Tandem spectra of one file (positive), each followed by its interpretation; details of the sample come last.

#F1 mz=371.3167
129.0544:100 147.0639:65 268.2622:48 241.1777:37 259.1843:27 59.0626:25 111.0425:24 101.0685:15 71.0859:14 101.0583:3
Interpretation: Likely formula C22H42O4 ([M+H]+, ion C22H43O4+). Class: Fatty Acyls. Confidence 0.97. Eluted at 1.0 min.
Assigned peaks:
241.1777 = C14H25O3+ (loss of C8H18O)
147.0639 = C6H11O4+
129.0544 = C6H9O3+
111.0425 = C6H7O2+
71.0859 = C5H11+
Candidates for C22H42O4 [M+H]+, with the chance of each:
0.30 Di(2-ethylhexyl) adipate, CCCCC(CC)COC(=O)CCCCC(=O)OCC(CC)CCCC
0.06 Dioctyl adipate, CCCCCCCCOC(=O)CCCCC(=O)OCCCCCCCC
0.64 none of these

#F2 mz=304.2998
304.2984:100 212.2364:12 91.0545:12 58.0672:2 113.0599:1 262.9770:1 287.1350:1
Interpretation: [M]+ of C21H38N: Benzododecinium, CCCCCCCCCCCC[N+](C)(C)Cc1ccccc1, or an isomer much like it. Confidence 0.95. Eluted at 1.1 min.
Assigned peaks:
304.2984 = precursor
212.2364 = C14H30N+ (loss of C7H8)
91.0545 = C7H7+
Candidates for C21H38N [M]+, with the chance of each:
0.95 Benzododecinium, CCCCCCCCCCCC[N+](C)(C)Cc1ccccc1
0.05 none of these

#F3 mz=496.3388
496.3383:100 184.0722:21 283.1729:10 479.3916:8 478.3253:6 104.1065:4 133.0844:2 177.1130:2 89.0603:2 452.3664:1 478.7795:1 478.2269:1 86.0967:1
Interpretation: Lipid: LPC 16:0 (C24H50NO7P, [M+H]+). Branching and the place of the chain on the backbone are not determined. Eluted at 1.7 min.
Assigned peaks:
496.3383 = precursor
478.3253 = C24H49NO6P+ (loss of H2O)
184.0722 = C5H15NO4P+
104.1065 = C5H14NO+

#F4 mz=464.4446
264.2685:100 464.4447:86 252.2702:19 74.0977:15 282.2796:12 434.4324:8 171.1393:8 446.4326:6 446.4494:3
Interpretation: Level 3: Cer 18:1;O2/12:0 | C30H59NO3 | [M+H-H2O]+. Double-bond positions are not determined. Eluted at 5.5 min.
Assigned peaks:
464.4447 = precursor
446.4326 = C30H56NO+ (loss of H2O)
434.4324 = C29H56NO+ (loss of CH2O)
282.2796 = C18H36NO+ (loss of C12H22O)
264.2685 = C18H34N+

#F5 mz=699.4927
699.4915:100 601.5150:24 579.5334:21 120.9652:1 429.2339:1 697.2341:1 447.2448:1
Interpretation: Likely formula C37H73O8P ([M+Na]+, ion C37H73NaO8P+). Confidence 0.99. Eluted at 7.0 min.
Assigned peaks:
699.4915 = precursor
601.5150 = C37H70NaO4+ (loss of H3PO4)
579.5334 = C35H72NaO4+ (loss of C2HO4P)

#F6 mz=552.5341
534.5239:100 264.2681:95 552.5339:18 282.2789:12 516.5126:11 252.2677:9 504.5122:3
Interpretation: Fragments are those of a ceramide. Mass fits Cer 18:1;O2/17:0, C35H69NO3, as [M+H]+. Eluted at 7.1 min.
Assigned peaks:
552.5339 = precursor
534.5239 = C35H68NO2+ (loss of H2O)
516.5126 = C35H66NO+ (loss of 2 H2O)
282.2789 = C18H36NO+
264.2681 = C18H34N+
252.2677 = C17H34N+

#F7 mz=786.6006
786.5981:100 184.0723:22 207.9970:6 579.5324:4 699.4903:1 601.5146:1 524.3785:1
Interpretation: Lipid: PC 36:2 (C44H84NO8P, [M+H]+). Eluted at 7.1 min.
Assigned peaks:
786.5981 = precursor
699.4903 = C39H72O8P+ (loss of C5H13N)
579.5324 = C37H71O4+
184.0723 = C5H15NO4P+

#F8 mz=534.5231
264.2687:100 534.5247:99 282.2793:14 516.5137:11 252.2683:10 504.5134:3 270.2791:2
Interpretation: [M+H-H2O]+ of Cer 18:1;O2/17:0, C35H69NO3 (rule-based lipid annotation). Eluted at 7.3 min.
Assigned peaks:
534.5247 = precursor
516.5137 = C35H66NO+ (loss of H2O)
282.2793 = C18H36NO+
264.2687 = C18H34N+
252.2683 = C17H34N+

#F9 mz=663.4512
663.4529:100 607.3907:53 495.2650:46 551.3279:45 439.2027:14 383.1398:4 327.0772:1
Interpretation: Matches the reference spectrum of Tris(2,4-di-tert-butylphenyl)phosphate. Formula C42H63O4P, ion [M+H]+, structure CC(C)(C)c1cc(C(C)(C)C)ccc1OP(=O)(Oc1ccc(C(C)(C)C)cc1C(C)(C)C)Oc1ccc(C(C)(C)C)cc1C(C)(C)C. Stereochemistry is not determined. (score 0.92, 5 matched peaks). Eluted at 7.6 min.
Assigned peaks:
663.4529 = precursor
607.3907 = C38H56O4P+ (loss of C4H8)
551.3279 = C34H48O4P+ (loss of C8H16)
495.2650 = C30H40O4P+ (loss of C12H24)
439.2027 = C26H32O4P+
383.1398 = C22H24O4P+

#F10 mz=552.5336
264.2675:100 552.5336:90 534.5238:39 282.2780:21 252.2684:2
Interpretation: Level 3: Cer 18:1;O2/17:0 | C35H69NO3 | [M+H]+. Eluted at 7.9 min.
Assigned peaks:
552.5336 = precursor
534.5238 = C35H68NO2+ (loss of H2O)
282.2780 = C18H36NO+
264.2675 = C18H34N+

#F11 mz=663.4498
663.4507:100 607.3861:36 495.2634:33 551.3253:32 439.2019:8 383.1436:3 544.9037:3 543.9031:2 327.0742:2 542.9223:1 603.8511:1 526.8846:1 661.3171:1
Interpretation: Putatively Tris(2,4-di-tert-butylphenyl)phosphate (C42H63O4P, [M+H]+): CC(C)(C)c1ccc(OP(=O)(Oc2ccc(C(C)(C)C)cc2C(C)(C)C)Oc2ccc(C(C)(C)C)cc2C(C)(C)C)c(C(C)(C)C)c1. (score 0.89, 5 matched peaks). Eluted at 9.6 min.
Assigned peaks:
663.4507 = precursor
607.3861 = C38H56O4P+ (loss of C4H8)
551.3253 = C34H48O4P+ (loss of C8H16)
495.2634 = C30H40O4P+ (loss of C12H24)
439.2019 = C26H32O4P+

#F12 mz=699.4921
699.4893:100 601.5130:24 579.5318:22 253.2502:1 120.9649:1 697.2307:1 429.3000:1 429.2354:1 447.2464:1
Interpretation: Likely formula C37H73O8P ([M+Na]+, ion C37H73NaO8P+). Confidence 0.99. Eluted at 9.6 min.
Assigned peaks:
699.4893 = precursor
601.5130 = C37H70NaO4+ (loss of H3PO4)
579.5318 = C35H72NaO4+ (loss of C2HO4P)
253.2502 = C17H33O+

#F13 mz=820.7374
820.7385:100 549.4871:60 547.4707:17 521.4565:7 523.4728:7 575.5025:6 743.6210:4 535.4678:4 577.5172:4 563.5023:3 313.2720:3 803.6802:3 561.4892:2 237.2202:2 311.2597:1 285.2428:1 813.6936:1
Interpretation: Level 3: TG 48:2 | C51H94O6 | [M+NH4]+. Eluted at 10.2 min.
Assigned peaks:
820.7385 = precursor
577.5172 = C37H69O4+
575.5025 = C37H67O4+
563.5023 = C36H67O4+
549.4871 = C35H65O4+
547.4707 = C35H63O4+
535.4678 = C34H63O4+
523.4728 = C33H63O4+
521.4565 = C33H61O4+
313.2720 = C19H37O3+

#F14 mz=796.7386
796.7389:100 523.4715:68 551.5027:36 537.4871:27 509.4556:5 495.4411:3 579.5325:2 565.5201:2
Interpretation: [M+NH4]+ of TG 46:0, C49H94O6 (rule-based lipid annotation). Eluted at 10.3 min.
Assigned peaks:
796.7389 = precursor
551.5027 = C35H67O4+
537.4871 = C34H65O4+
523.4715 = C33H63O4+
509.4556 = C32H61O4+
495.4411 = C31H59O4+

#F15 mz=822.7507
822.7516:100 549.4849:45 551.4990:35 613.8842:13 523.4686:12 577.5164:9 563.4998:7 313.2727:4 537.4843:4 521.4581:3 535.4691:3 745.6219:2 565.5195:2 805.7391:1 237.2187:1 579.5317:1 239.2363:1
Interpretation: Lipid: TG 48:1 (C51H96O6, [M+NH4]+). Eluted at 10.4 min.
Assigned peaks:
822.7516 = precursor
577.5164 = C37H69O4+
565.5195 = C36H69O4+
563.4998 = C36H67O4+
551.4990 = C35H67O4+
549.4849 = C35H65O4+
537.4843 = C34H65O4+
535.4691 = C34H63O4+
523.4686 = C33H63O4+
521.4581 = C33H61O4+
313.2727 = C19H37O3+

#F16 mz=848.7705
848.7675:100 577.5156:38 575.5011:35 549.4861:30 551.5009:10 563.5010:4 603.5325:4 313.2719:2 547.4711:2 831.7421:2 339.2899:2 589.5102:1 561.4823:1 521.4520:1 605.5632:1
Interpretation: Lipid: TG 50:2 (C53H98O6, [M+NH4]+). Eluted at 10.4 min.
Assigned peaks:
848.7675 = precursor
831.7421 = C53H99O6+ (loss of NH3)
603.5325 = C39H71O4+
577.5156 = C37H69O4+
575.5011 = C37H67O4+
563.5010 = C36H67O4+
551.5009 = C35H67O4+
549.4861 = C35H65O4+
547.4711 = C35H63O4+
339.2899 = C21H39O3+
313.2719 = C19H37O3+

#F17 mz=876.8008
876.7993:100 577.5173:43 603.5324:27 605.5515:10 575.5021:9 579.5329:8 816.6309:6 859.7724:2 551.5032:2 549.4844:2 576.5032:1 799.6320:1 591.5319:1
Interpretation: Level 3: TG 52:2 | C55H102O6 | [M+NH4]+. Eluted at 10.7 min.
Assigned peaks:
876.7993 = precursor
859.7724 = C55H103O6+ (loss of NH3)
605.5515 = C39H73O4+
603.5324 = C39H71O4+
579.5329 = C37H71O4+
577.5173 = C37H69O4+
575.5021 = C37H67O4+
551.5032 = C35H67O4+
549.4844 = C35H65O4+

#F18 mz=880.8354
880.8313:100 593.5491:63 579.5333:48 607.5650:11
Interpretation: Lipid: TG 52:0 (C55H106O6, [M+NH4]+). Eluted at 11.0 min.
Assigned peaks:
880.8313 = precursor
607.5650 = C39H75O4+
593.5491 = C38H73O4+
579.5333 = C37H71O4+

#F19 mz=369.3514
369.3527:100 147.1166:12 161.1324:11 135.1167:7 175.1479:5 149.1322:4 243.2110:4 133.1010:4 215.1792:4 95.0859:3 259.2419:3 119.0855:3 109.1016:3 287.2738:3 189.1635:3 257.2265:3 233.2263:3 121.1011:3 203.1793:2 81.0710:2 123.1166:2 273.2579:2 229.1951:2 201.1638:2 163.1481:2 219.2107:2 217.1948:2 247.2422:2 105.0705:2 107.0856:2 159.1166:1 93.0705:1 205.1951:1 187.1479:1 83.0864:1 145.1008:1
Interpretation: The ion is C27H45+. Confidence 1.00. Eluted at 11.2 min.
Assigned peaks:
369.3527 = precursor
287.2738 = C21H35+ (loss of C6H10)
273.2579 = C20H33+ (loss of C7H12)
259.2419 = C19H31+ (loss of C8H14)
257.2265 = C19H29+ (loss of C8H16)
247.2422 = C18H31+ (loss of C9H14)
243.2110 = C18H27+ (loss of C9H18)
233.2263 = C17H29+ (loss of C10H16)
229.1951 = C17H25+ (loss of C10H20)
219.2107 = C16H27+ (loss of C11H18)
217.1948 = C16H25+ (loss of C11H20)
215.1792 = C16H23+ (loss of C11H22)
205.1951 = C15H25+ (loss of C12H20)
203.1793 = C15H23+ (loss of C12H22)
201.1638 = C15H21+ (loss of C12H24)
189.1635 = C14H21+ (loss of C13H24)
187.1479 = C14H19+ (loss of C13H26)
175.1479 = C13H19+ (loss of C14H26)
163.1481 = C12H19+
161.1324 = C12H17+
159.1166 = C12H15+
149.1322 = C11H17+
147.1166 = C11H15+
145.1008 = C11H13+
135.1167 = C10H15+
133.1010 = C10H13+
123.1166 = C9H15+
121.1011 = C9H13+
119.0855 = C9H11+
109.1016 = C8H13+
107.0856 = C8H11+
105.0705 = C8H9+
95.0859 = C7H11+
93.0705 = C7H9+
83.0864 = C6H11+

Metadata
Run type: standard
Material: lipid standards
Study: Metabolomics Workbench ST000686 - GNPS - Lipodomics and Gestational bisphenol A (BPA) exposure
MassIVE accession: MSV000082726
